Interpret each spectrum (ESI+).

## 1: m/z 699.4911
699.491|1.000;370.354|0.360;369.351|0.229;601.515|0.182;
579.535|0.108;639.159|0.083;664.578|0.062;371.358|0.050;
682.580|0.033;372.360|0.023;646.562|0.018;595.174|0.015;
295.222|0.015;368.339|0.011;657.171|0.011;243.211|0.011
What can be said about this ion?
No confident match or formula. RT = 8.9 min

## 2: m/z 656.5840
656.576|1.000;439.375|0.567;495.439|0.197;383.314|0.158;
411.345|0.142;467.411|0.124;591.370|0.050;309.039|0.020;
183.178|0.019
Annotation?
triacylglycerol; TG 36:0; C39H74O6; [M+NH4]+. Sum composition; the individual chains are not resolved. RT = 8.8 min.
Peaks: m/z 656.576 precursor; m/z 495.439 C31H59O4+; m/z 467.411 C29H55O4+; m/z 439.375 C27H51O4+; m/z 411.345 C25H47O4+; m/z 383.314 C23H43O4+

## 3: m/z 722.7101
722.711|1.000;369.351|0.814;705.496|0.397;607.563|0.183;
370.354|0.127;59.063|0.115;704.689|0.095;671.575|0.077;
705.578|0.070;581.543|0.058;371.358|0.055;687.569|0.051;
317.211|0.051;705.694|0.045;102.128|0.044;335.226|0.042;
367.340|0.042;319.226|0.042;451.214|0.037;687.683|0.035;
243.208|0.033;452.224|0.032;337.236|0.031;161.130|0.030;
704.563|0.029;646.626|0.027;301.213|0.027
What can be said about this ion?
No annotation. RT = 9.2 min

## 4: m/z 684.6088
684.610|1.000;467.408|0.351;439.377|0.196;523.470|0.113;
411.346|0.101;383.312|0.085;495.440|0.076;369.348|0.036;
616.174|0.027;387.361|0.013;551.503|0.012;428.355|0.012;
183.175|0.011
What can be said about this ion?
triacylglycerol; TG 38:0; C41H78O6; [M+NH4]+. RT = 9.2 min.
Peaks: m/z 684.610 precursor; m/z 523.470 C33H63O4+; m/z 495.440 C31H59O4+; m/z 467.408 C29H55O4+; m/z 439.377 C27H51O4+; m/z 411.346 C25H47O4+

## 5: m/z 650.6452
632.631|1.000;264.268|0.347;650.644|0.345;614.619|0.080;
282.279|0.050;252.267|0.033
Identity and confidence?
Head-group and chain ions give ceramide: Cer 18:1;O2/24:0, C42H83NO3, [M+H]+. Double-bond positions are not determined. RT = 9.0 min.
Peaks: m/z 650.644 precursor; m/z 632.631 C42H82NO2+ loss of H2O; m/z 282.279 C18H36NO+; m/z 264.268 C18H34N+

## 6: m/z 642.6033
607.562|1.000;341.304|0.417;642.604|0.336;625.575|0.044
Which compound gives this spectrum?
[M+NH4]+ of DG 18:0_18:0, C39H76O5 (rule-based lipid annotation). The spectrum gives chain length, not branching or attachment site. RT = 8.9 min.
Peaks: m/z 642.604 precursor; m/z 625.575 C39H77O5+ loss of NH3; m/z 607.562 C39H75O4+ loss of H2O + NH3; m/z 341.304 C21H41O3+

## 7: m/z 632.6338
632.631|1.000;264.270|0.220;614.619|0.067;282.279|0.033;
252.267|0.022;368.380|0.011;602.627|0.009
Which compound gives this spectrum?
The ion is C42H82NO2+. Class: Sphingolipids. RT = 9.0 min.
Peaks: m/z 632.631 precursor; m/z 614.619 C42H80NO+ loss of H2O; m/z 602.627 C41H80NO+ loss of CH2O; m/z 282.279 C18H36NO+; m/z 264.270 C18H34N+; m/z 252.267 C17H34N+

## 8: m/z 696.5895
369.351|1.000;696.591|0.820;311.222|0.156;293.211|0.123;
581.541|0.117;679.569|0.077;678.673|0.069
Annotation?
C45H78NO4+; most likely C45H74O4 as [M+NH4]+. No structure assigned. Class: Steroids and steroid derivatives. RT = 9.1 min.
Peaks: m/z 696.591 precursor; m/z 679.569 C45H75O4+ loss of NH3; m/z 369.351 C27H45+; m/z 311.222 C18H31O4+; m/z 293.211 C18H29O3+

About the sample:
Sample origin: Mus musculus
Study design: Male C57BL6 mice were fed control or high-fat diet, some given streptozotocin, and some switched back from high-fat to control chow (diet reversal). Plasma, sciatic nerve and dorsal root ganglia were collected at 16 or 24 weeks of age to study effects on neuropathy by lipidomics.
Material: plasma
Treatment: high-fat diet
Time: 16 weeks of age
Strain: C57BL/6
Dataset: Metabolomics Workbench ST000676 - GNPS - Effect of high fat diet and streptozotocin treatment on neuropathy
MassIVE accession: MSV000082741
